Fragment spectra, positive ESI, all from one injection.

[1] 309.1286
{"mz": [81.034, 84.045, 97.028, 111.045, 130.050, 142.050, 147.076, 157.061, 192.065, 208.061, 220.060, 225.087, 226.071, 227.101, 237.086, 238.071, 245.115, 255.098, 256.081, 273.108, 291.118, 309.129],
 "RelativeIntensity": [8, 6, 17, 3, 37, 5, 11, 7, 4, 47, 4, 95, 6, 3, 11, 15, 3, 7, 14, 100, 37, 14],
 "label": ["C5H5O+", "C4H6NO+", "C5H5O2+", "", "C5H8NO3+", "C6H8NO3+", "C5H11N2O3+", "C6H9N2O3+", "", "C10H10NO4+", "C11H10NO4+ (loss of H11NO4)", "C10H13N2O4+ (loss of CH8O4)", "C10H12NO5+ (loss of CH9NO3)", "", "C11H13N2O4+ (loss of H8O4)", "C11H12NO5+ (loss of H9NO3)", "", "C11H15N2O5+ (loss of 3 H2O)", "C11H14NO6+ (loss of 2 H2O + NH3)", "C11H17N2O6+ (loss of 2 H2O)", "C11H19N2O7+ (loss of H2O)", "precursor"]}
Call: Likely formula C11H20N2O8 ([M+H]+, ion C11H21N2O8+). Likely class: Carboxylic acids and derivatives. tR 1.7 min.
Structure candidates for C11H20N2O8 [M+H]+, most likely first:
NC(=O)CCC(NCC(=O)C(O)C(O)C(O)CO)C(=O)O: 45%
NC(=O)CCC(NC(C=O)C(O)C(O)C(O)CO)C(=O)O (in silico): 3%
other: 52%

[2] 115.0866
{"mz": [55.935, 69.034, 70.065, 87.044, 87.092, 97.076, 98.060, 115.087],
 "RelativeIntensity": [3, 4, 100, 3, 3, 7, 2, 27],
 "label": ["", "", "C4H8N+ (loss of CH3NO)", "", "", "C5H9N2+ (loss of H2O)", "", "precursor"]}
Call: The ion is C5H11N2O+. Likely class: Carboxylic acids and derivatives. May be an in-source fragment. tR 1.7 min.

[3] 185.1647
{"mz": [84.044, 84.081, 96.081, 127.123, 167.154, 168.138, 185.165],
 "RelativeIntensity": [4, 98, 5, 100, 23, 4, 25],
 "label": ["", "C5H10N+", "C6H10N+ (loss of C4H11NO)", "C7H15N2+ (loss of C3H6O)", "C10H19N2+ (loss of H2O)", "", "precursor"]}
Call: The ion is C10H21N2O+. tR 1.7 min.

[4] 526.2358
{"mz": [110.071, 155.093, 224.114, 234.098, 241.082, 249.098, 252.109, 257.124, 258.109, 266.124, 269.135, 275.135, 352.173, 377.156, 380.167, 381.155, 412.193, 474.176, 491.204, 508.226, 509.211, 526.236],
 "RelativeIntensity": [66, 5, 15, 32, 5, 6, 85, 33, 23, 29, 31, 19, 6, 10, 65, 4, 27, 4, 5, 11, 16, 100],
 "label": ["C5H8N3+", "C6H11N4O+", "C9H14N5O2+", "", "", "", "C10H14N5O3+", "C10H17N4O4+", "C10H16N3O5+", "C11H16N5O3+", "", "C10H19N4O5+", "C14H22N7O4+", "C16H21N6O5+", "C15H22N7O5+", "", "C16H26N7O6+", "", "", "C20H30N9O7+ (loss of H2O)", "C20H29N8O8+ (loss of NH3)", "precursor"]}
Call: Likely formula C20H31N9O8 ([M+H]+, ion C20H32N9O8+). Likely class: Polypeptides. tR 1.8 min.
Structure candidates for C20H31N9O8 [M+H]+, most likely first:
NC(=O)CCC(NC(=O)C(CCC(N)=O)NC(=O)C(Cc1cnc[nH]1)NC(=O)C(N)CC(N)=O)C(=O)O (in silico): 18%
other: 82%

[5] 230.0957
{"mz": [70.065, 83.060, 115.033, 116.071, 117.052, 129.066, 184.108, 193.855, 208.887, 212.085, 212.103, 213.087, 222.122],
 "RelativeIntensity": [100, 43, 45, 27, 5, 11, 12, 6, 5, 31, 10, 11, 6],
 "label": ["C4H8N+", "C4H7N2+", "C4H7N2S+", "C5H10NO2+", "", "C5H9N2O2+", "C8H14N3O2+ (loss of CH2S)", "", "", "C9H14N3OS+ (loss of H2O)", "", "", ""]}
Call: The ion is C9H16N3O2S+. Likely class: Carboxylic acids and derivatives. tR 1.8 min.

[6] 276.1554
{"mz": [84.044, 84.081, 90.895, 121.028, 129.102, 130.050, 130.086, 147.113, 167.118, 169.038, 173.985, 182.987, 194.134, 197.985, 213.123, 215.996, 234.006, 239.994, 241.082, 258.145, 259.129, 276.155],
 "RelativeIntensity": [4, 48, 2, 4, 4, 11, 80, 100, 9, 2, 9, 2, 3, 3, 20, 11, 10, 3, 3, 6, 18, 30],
 "label": ["C4H6NO+", "C5H10N+", "", "", "C6H13N2O+", "C5H8NO3+ (piece *C(=O)CCC(N)C(=O)O)", "C6H12NO2+ (piece *CCCCC(N)C(=O)O)", "C6H15N2O2+ (piece *NCCCCC(N)C(=O)O)", "C9H15N2O+", "", "", "", "", "", "C10H17N2O3+ (loss of CH5NO2)", "", "", "", "", "C11H20N3O4+ (loss of H2O)", "C11H19N2O5+ (loss of NH3)", "precursor"]}
Call: [M+H]+ of C11H21N3O5; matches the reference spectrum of NC(CCCCNC(=O)CCC(N)C(=O)O)C(=O)O. Compound class: Organic acids and derivatives > Carboxylic acids and derivatives. tR 1.9 min.

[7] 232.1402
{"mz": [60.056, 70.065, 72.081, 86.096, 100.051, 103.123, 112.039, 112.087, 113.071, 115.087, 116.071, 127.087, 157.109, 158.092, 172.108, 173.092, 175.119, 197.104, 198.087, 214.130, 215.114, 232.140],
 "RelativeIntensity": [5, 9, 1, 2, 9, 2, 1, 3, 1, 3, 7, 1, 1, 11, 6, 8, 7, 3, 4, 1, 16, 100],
 "label": ["", "C4H8N+", "C4H10N+", "C5H12N+", "C3H6N3O+", "C5H15N2+", "C5H6NO2+", "C5H10N3+", "C5H9N2O+", "C5H11N2O+", "C5H10NO2+", "C6H11N2O+", "C6H13N4O+ (loss of C2H5NO2)", "C6H12N3O2+ (loss of C2H6N2O)", "C7H14N3O2+ (loss of CH4N2O)", "C7H13N2O3+ (loss of CH5N3)", "C6H15N4O2+ (loss of C2H3NO)", "C8H13N4O2+ (loss of H2O + NH3)", "", "C8H16N5O2+ (loss of H2O)", "C8H15N4O3+ (loss of NH3)", "precursor"]}
Call: The ion is C8H18N5O3+. Likely class: Carboxylic acids and derivatives. tR 1.9 min.

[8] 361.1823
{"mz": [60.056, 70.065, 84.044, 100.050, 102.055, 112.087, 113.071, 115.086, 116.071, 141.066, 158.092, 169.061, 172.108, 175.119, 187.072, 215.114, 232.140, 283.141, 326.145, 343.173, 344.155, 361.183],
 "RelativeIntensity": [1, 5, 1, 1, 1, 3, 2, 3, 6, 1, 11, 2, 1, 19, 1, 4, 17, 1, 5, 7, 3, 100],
 "label": ["", "C4H8N+", "C4H6NO+", "C3H6N3O+", "C4H8NO2+", "C5H10N3+", "C5H9N2O+", "C5H11N2O+", "C5H10NO2+", "", "C6H12N3O2+", "C7H9N2O3+", "C7H14N3O2+", "C6H15N4O2+", "", "C8H15N4O3+", "C8H18N5O3+", "C12H19N4O4+ (loss of CH6N2O2)", "C13H20N5O5+ (loss of H2O + NH3)", "C13H23N6O5+ (loss of H2O)", "", "precursor"]}
Call: Likely formula C13H24N6O6 ([M+H]+, ion C13H25N6O6+). tR 2.0 min.

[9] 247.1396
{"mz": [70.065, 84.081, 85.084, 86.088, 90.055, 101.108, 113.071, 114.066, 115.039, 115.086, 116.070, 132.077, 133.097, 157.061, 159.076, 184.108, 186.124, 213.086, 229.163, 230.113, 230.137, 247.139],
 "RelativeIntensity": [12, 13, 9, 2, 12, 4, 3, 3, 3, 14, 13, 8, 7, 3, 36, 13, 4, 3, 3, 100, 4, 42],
 "label": ["C4H8N+", "C5H10N+", "", "", "C3H8NO2+", "", "", "", "", "C5H11N2O+", "C5H10NO2+", "C4H10N3O2+", "C5H13N2O2+", "", "C6H11N2O3+ (loss of C3H8N2O)", "C8H14N3O2+ (loss of CH5NO2)", "C8H16N3O2+ (loss of CH3NO2)", "", "", "C9H16N3O4+ (loss of NH3)", "", "precursor"]}
Call: Likely formula C9H18N4O4 ([M+H]+, ion C9H19N4O4+). Likely class: Carboxylic acids and derivatives. tR 2.0 min.

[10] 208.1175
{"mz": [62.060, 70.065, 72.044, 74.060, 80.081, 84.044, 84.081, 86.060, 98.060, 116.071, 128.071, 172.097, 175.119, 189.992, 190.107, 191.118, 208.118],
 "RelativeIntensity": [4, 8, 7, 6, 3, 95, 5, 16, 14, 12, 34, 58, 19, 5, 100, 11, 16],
 "label": ["C2H8NO+", "C4H8N+", "C3H6NO+", "C3H8NO+", "", "C4H6NO+", "C5H10N+", "C4H8NO+", "C5H8NO+", "C5H10NO2+ (loss of C3H8O3)", "C6H10NO2+ (loss of C2H8O3)", "C8H14NO3+ (loss of 2 H2O)", "", "", "C8H16NO4+ (loss of H2O)", "", "precursor"]}
Call: Likely formula C8H17NO5 ([M+H]+, ion C8H18NO5+). tR 2.0 min.

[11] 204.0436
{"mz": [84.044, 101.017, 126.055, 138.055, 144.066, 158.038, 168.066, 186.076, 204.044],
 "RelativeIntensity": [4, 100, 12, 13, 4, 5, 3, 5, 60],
 "label": ["", "C3H5N2S+", "C6H8NO2+ (loss of H2N2OS)", "", "C6H10NO3+ (loss of N2S)", "C5H8N3OS+ (loss of CH2O2)", "", "", "precursor"]}
Call: Likely formula C6H9N3O3S ([M+H]+, ion C6H10N3O3S+). Likely class: Carboxylic acids and derivatives. tR 2.0 min.
Structure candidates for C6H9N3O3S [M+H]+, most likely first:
NC1=NC(C(=O)NCC(=O)O)CS1 (in silico): 14%
other: 86%

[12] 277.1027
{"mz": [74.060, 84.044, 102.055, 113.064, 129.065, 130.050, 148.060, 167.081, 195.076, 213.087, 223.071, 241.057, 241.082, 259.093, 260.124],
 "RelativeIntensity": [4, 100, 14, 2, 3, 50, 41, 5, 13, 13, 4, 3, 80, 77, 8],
 "label": ["C3H8NO+", "C4H6NO+", "C4H8NO2+", "", "", "C5H8NO3+", "C5H10NO4+", "C8H11N2O2+", "C9H11N2O3+ (loss of CH6O4)", "C9H13N2O4+ (loss of CH2O2 + H2O)", "C10H11N2O4+ (loss of 3 H2O)", "", "C10H13N2O5+ (loss of 2 H2O)", "C10H15N2O6+ (loss of H2O)", ""]}
Call: Likely formula C10H16N2O7 ([M+H]+, ion C10H17N2O7+). Likely class: Carboxylic acids and derivatives. tR 2.2 min.
Structure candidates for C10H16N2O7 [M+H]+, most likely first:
Glu-glu, NC(CCC(=O)O)C(=O)NC(CCC(=O)O)C(=O)O: 19%
.gamma.-Glutamyl-L-glutamic Acid, NC(CCC(=O)NC(CCC(=O)O)C(=O)O)C(=O)O: 4%
other: 77%

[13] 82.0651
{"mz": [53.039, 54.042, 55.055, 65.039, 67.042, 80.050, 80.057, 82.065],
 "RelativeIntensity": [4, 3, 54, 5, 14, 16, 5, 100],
 "label": ["C4H5+ (loss of CH3N)", "", "C4H7+ (loss of HCN)", "C5H5+ (loss of NH3)", "", "", "", "precursor"]}
Call: The ion is C5H8N+. May be an in-source fragment. tR 2.2 min.

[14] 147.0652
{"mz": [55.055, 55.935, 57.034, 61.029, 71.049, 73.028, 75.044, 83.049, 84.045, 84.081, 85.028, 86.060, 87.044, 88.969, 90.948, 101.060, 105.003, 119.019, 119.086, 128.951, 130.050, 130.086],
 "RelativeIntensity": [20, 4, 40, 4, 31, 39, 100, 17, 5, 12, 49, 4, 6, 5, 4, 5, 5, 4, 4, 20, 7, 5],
 "label": ["C4H7+ (loss of C2H4O4)", "", "C3H5O+ (loss of C3H6O3)", "", "C4H7O+ (loss of C2H4O3)", "C3H5O2+ (loss of C3H6O2)", "C3H7O2+ (loss of C3H4O2)", "C5H7O+ (loss of CH2O2 + H2O)", "", "", "C4H5O2+ (loss of C2H6O2)", "", "C4H7O2+ (loss of C2H4O2)", "", "", "C5H9O2+ (loss of CH2O2)", "", "", "", "", "", ""]}
Call: Best formula C6H10O4 as [M+H]+; not identified further. tR 2.2 min.

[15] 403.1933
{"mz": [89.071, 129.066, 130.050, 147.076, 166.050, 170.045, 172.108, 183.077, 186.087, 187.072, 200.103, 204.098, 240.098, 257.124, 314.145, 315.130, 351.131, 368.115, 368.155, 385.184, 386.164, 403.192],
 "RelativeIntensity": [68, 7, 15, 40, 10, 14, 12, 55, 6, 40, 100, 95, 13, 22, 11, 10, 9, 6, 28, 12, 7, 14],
 "label": ["C3H9N2O+", "C5H9N2O2+", "C5H8NO3+", "C5H11N2O3+", "C8H8NO3+", "C7H8NO4+", "C7H14N3O2+", "C8H11N2O3+", "C7H12N3O3+", "", "C8H14N3O3+", "C7H14N3O4+", "C10H14N3O4+", "C10H17N4O4+", "C12H20N5O5+ (loss of C3H7NO2)", "C12H19N4O6+ (loss of C3H8N2O)", "", "", "", "C15H25N6O6+ (loss of H2O)", "", "precursor"]}
Call: Likely formula C15H26N6O7 ([M+H]+, ion C15H27N6O7+). Likely class: Polypeptides. tR 2.2 min.
Structure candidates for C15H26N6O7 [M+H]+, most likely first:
CC(N)C(=O)NC(CCC(N)=O)C(=O)NCC(=O)NC(CCC(N)=O)C(=O)O (in silico): 21%
other: 79%

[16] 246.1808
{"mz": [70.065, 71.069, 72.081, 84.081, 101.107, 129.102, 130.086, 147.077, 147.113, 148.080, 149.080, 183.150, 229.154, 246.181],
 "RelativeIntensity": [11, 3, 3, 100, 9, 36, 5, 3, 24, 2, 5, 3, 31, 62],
 "label": ["C4H8N+", "", "", "C5H10N+", "C5H13N2+", "C6H13N2O+", "C6H12NO2+", "", "C6H15N2O2+ (loss of C5H9NO)", "", "", "", "C11H21N2O3+ (loss of NH3)", "precursor"]}
Call: Likely formula C11H23N3O3 ([M+H]+, ion C11H24N3O3+). Likely class: Carboxylic acids and derivatives. tR 2.4 min.
Structure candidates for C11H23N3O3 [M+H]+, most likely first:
Lysylvaline, CC(C)C(NC(=O)C(N)CCCCN)C(=O)O: 30%
Valyllysine, CC(C)C(N)C(=O)NC(CCCCN)C(=O)O: 5%
other: 65%

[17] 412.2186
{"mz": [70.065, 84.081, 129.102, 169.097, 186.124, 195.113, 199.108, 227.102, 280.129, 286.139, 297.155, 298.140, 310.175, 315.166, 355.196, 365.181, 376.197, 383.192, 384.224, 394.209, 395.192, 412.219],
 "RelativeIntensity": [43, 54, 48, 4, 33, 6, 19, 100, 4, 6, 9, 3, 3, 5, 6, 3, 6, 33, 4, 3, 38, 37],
 "label": ["C4H8N+", "C5H10N+", "C6H13N2O+", "", "C8H16N3O2+", "C10H15N2O2+", "C9H15N2O3+", "C10H15N2O4+", "", "C12H20N3O5+", "C13H21N4O4+", "", "", "C13H23N4O5+ (loss of C5H7NO)", "C16H27N4O5+ (loss of C2H3NO)", "", "C18H26N5O4+ (loss of 2 H2O)", "C17H27N4O6+ (loss of CH3N)", "C17H30N5O5+ (loss of CO)", "", "C18H27N4O6+ (loss of NH3)", "precursor"]}
Call: Likely formula C18H29N5O6 ([M+H]+, ion C18H30N5O6+). Likely class: Carboxylic acids and derivatives. tR 2.4 min.
Structure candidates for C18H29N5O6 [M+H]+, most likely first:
NCCCCC1NC(=O)CNC(=O)C(CCC(=O)O)NC(=O)C2CCCN2C1=O (in silico): 17%
other: 83%

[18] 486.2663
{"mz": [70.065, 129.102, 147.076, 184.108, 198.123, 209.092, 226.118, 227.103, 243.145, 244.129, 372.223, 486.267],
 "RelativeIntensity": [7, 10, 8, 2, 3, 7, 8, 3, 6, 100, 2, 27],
 "label": ["C4H8N+", "C6H13N2O+", "C5H11N2O3+", "", "", "C10H13N2O3+", "C10H16N3O3+", "", "C10H19N4O3+", "C10H18N3O4+", "", "precursor"]}
Call: The ion is C20H36N7O7+. Likely class: Polypeptides. tR 2.4 min.

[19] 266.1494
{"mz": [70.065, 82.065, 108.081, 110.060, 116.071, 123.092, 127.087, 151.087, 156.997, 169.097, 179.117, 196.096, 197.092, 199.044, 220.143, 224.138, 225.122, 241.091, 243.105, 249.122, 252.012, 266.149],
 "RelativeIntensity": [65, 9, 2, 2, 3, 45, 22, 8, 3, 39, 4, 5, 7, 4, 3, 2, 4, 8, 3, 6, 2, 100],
 "label": ["C4H8N+", "C5H8N+", "", "", "C5H10NO2+", "C7H11N2+", "C6H11N2O+", "C8H11N2O+", "", "C8H13N2O2+ (loss of C5H7NO)", "C10H15N2O+ (loss of C3H5NO2)", "C10H14NO3+ (loss of C3H6N2)", "C9H13N2O3+ (loss of C4H7N)", "", "", "", "", "", "", "C13H17N2O3+ (loss of NH3)", "", "precursor"]}
Call: Tentative composition C13H20N3O3+. Likely class: Carboxylic acids and derivatives. tR 2.4 min.

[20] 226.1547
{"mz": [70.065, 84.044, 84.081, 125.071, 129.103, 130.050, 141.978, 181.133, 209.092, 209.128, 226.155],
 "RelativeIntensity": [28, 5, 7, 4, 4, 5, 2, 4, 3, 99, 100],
 "label": ["C4H8N+", "C4H6NO+", "C5H10N+", "C6H9N2O+", "C6H13N2O+ (loss of C5H7NO)", "", "", "", "", "C11H17N2O2+ (loss of NH3)", "precursor"]}
Call: The ion is C11H20N3O2+. Likely class: Carboxylic acids and derivatives. tR 2.4 min.

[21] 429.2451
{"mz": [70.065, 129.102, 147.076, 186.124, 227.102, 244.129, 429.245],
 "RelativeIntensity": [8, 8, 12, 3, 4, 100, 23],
 "label": ["C4H8N+", "C6H13N2O+", "C5H11N2O3+", "", "", "C10H18N3O4+", "precursor"]}
Call: Likely formula C18H32N6O6 ([M+H]+, ion C18H33N6O6+). Likely class: Polypeptides. tR 2.5 min.
Structure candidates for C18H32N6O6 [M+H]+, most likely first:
NCCCCC(NC(=O)CN)C(=O)N1CCCC1C(=O)NC(CCC(N)=O)C(=O)O (in silico): 20%
other: 80%

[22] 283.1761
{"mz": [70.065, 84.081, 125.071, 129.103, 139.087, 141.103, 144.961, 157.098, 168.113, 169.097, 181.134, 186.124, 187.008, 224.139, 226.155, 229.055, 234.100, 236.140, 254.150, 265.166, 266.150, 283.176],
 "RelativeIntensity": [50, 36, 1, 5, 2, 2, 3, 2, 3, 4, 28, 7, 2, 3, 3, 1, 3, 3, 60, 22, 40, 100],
 "label": ["C4H8N+", "C5H10N+", "", "C6H13N2O+", "", "", "", "", "C8H14N3O+", "C8H13N2O2+", "C10H17N2O+", "C8H16N3O2+ (loss of C5H7NO)", "", "C11H18N3O2+ (loss of C2H5NO)", "C11H20N3O2+ (loss of C2H3NO)", "", "", "C12H18N3O2+ (loss of CH5NO)", "C12H20N3O3+ (loss of CH3N)", "C13H21N4O2+ (loss of H2O)", "C13H20N3O3+ (loss of NH3)", "precursor"]}
Call: The ion is C13H23N4O3+. Likely class: Carboxylic acids and derivatives. tR 2.5 min.
Structure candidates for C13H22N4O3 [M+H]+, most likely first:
NCCCCC1NC(=O)C2CCCN2C(=O)CNC1=O (in silico): 8%
NCCCCC1NC(=O)CNC(=O)C2CCCN2C1=O (in silico): 3%
other: 89%

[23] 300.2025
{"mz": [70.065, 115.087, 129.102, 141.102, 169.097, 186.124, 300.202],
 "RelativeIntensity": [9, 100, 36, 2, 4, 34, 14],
 "label": ["C4H8N+", "C5H11N2O+", "C6H13N2O+", "", "C8H13N2O2+", "C8H16N3O2+", "precursor"]}
Call: Likely formula C13H25N5O3 ([M+H]+, ion C13H26N5O3+). tR 2.5 min.
Structure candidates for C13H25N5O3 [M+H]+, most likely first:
NCCCCC(NC(=O)CN)C(=O)N1CCCC1C(N)=O (in silico): 20%
other: 80%

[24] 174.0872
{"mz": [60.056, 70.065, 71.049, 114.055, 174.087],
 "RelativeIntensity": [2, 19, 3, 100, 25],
 "label": ["", "C4H8N+", "", "C5H8NO2+ (loss of CH4N2O)", "precursor"]}
Call: The ion is C6H12N3O3+. tR 2.5 min.
Structure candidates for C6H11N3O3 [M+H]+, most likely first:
2-oxoarginine, N=C(N)NCCCC(=O)C(=O)O: 41%
other: 59%

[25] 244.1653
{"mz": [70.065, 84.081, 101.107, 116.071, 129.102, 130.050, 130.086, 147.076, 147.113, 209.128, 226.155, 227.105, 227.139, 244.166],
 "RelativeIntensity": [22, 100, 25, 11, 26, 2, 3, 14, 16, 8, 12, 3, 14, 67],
 "label": ["C4H8N+", "C5H10N+", "C5H13N2+", "C5H10NO2+", "C6H13N2O+", "", "C6H12NO2+", "", "C6H15N2O2+ (loss of C5H7NO)", "C11H17N2O2+ (loss of H2O + NH3)", "C11H20N3O2+ (loss of H2O)", "", "C11H19N2O3+ (loss of NH3)", "precursor"]}
Call: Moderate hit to Lysylproline, NCCCCC(N)C(=O)N1CCCC1C(=O)O; C11H21N3O3 as [M+H]+. The formula is firmer than the structure. (Organic acids and derivatives / Carboxylic acids and derivatives). tR 2.6 min.

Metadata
Organism: Homo sapiens
Sample: method: LC-MS/MS positive, data-dependent MS2 setting IE1; material: saliva
Study: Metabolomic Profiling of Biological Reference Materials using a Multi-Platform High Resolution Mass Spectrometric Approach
Keywords: Metabolomics, Biofluid
MassIVE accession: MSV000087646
